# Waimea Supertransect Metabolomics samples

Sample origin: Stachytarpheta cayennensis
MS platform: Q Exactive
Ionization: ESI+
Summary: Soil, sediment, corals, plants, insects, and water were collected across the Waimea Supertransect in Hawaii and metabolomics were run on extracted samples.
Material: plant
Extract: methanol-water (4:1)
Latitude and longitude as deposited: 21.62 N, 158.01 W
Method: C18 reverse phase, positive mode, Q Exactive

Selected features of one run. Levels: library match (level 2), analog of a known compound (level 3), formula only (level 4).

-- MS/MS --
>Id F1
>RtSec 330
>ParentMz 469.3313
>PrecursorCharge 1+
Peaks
95.0860 45% = C7H11+
107.0862 37% = C8H11+
109.1015 35% = C8H13+
119.0858 49% = C9H11+
121.1013 43% = C9H13+
135.1168 47% = C10H15+
145.1016 39% = C11H13+
147.1166 33% = C11H15+
157.1015 34% = C12H13+
159.1168 38% = C12H15+
173.1323 52% = C13H17+
185.1326 44% = C14H17+
187.1483 46% = C14H19+
189.1635 52% = C14H21+
191.1795 100% = C14H23+
199.1481 38% = C15H19+
215.1433 45% = C15H19O+
469.3312 66% = C30H45O4+ precursor
ID: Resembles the [M+H]+ spectrum of Machaerogenin (CC1(CO)CC2C3=CCC4C5(C)CCC(O)C(C)(C)C5CCC4(C)C3(C)CCC23CC1OC3=O, m/z 471.3469); the precursor differs by -H2. Likely C30H44O4, observed as [M+H]+. Most simply two fewer hydrogens (one more ring or double bond), position undetermined. The formula is firmer than the structure.

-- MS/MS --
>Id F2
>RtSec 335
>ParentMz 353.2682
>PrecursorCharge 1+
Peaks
79.0548 18% = C6H7+
81.0704 62% = C6H9+
93.0703 33% = C7H9+
95.0859 63% = C7H11+
107.0858 29% = C8H11+
109.1015 39% = C8H13+
121.1014 35% = C9H13+
123.1169 22% = C9H15+
131.0856 19% = C10H11+
135.1168 34% = C10H15+
145.1011 16% = C11H13+
149.1324 26% = C11H17+
159.1166 17% = C12H15+
163.1480 19% = C12H19+
173.1323 21% = C13H17+
243.2105 31% = C18H27+
261.2210 100% = C18H29O+ (loss of C3H8O3)
353.2680 22% = C21H37O4+ precursor
ID: Ion formula C21H37O4+; adduct and structure open. Class: Fatty Acyls.

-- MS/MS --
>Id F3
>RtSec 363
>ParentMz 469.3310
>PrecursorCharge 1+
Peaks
95.0859 82% = C7H11+
107.0857 47% = C8H11+
109.1015 56% = C8H13+
119.0858 67% = C9H11+
121.1013 67% = C9H13+
145.1011 61% = C11H13+
157.1011 46% = C12H13+
159.1168 71% = C12H15+
163.1481 51% = C12H19+
173.1323 82% = C13H17+
185.1325 48% = C14H17+
187.1480 99% = C14H19+
189.1636 51% = C14H21+
191.1792 100% = C14H23+
197.1324 41% = C15H17+
199.1481 67% = C15H19+
215.1430 60% = C15H19O+
469.3304 52% = C30H45O4+ precursor
ID: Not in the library, but it fragments like Machaerogenin (CC1(CO)CC2C3=CCC4C5(C)CCC(O)C(C)(C)C5CCC4(C)C3(C)CCC23CC1OC3=O) offset by -2.0157 = -H2. So [M+H]+ of C30H44O4. Probably two fewer hydrogens (one more ring or double bond); the site is not known. Treat the relationship as a lead only.

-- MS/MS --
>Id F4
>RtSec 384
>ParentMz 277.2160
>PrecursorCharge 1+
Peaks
79.0548 53% = C6H7+
81.0704 54% = C6H9+
91.0546 26% = C7H7+
93.0703 88% = C7H9+
95.0859 44% = C7H11+
99.0808 20% = C6H11O+
105.0702 22% = C8H9+
107.0859 70% = C8H11+
109.1016 20% = C8H13+
119.0857 17% = C9H11+
121.1014 61% = C9H13+
133.1009 19% = C10H13+
135.1168 78% = C10H15+
149.1321 19% = C11H17+
151.1113 22% = C10H15O+
161.1324 19% = C12H17+
179.1431 81% = C12H19O+ (loss of C6H10O)
277.2156 100% = C18H29O2+ precursor
ID: Ion formula C18H29O2+; adduct and structure open.

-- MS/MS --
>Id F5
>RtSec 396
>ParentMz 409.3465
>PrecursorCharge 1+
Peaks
95.0860 36% = C7H11+
107.0860 47% = C8H11+
119.0857 36% = C9H11+
121.1014 27% = C9H13+
131.0859 22% = C10H11+
133.1008 33% = C10H13+
135.1169 30% = C10H15+
145.1014 39% = C11H13+
147.1170 34% = C11H15+
159.1164 60% = C12H15+
163.1483 21% = C12H19+
173.1323 33% = C13H17+
187.1478 54% = C14H19+
189.1642 33% = C14H21+
201.1636 81% = C15H21+
207.1738 24% = C14H23O+
337.2878 25%
409.3458 100% = C29H45O+ precursor
ID: Ion formula C29H45O+; adduct and structure open.

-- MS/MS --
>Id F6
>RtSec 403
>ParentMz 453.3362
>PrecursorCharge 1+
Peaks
95.0860 77% = C7H11+
107.0858 38% = C8H11+
109.1016 50% = C8H13+
119.0859 53% = C9H11+
121.1014 53% = C9H13+
133.1015 36% = C10H13+
135.1167 26% = C10H15+
145.1013 48% = C11H13+
159.1171 58% = C12H15+
161.1322 26% = C12H17+
163.1481 38% = C12H19+
187.1483 51% = C14H19+
189.1638 47% = C14H21+
191.1793 100% = C14H23+
199.1479 50% = C15H19+
201.1636 49% = C15H21+
203.1791 36% = C15H23+
453.3369 34% = C30H45O3+ precursor
ID: Ion formula C30H45O3+; adduct and structure open. Class: Prenol lipids.

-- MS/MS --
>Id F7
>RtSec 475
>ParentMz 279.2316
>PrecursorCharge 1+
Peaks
79.0548 6% = C6H7+
81.0704 100% = C6H9+
83.0861 6% = C6H11+
93.0703 7% = C7H9+
95.0859 91% = C7H11+
107.0859 6% = C8H11+
109.1014 67% = C8H13+
121.1014 8% = C9H13+
123.1169 43% = C9H15+
135.1166 5% = C10H15+
137.1324 18% = C10H17+
147.1167 5% = C11H15+
173.1321 6%
187.1480 5%
223.1690 5% = C14H23O2+ (loss of C4H8)
243.2105 5% = C18H27+ (loss of 2 H2O)
261.2211 7% = C18H29O+ (loss of H2O)
279.2314 55% = C18H31O2+ precursor
ID: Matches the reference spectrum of FA 18:3: C18H30O2, ion [M+H]+.
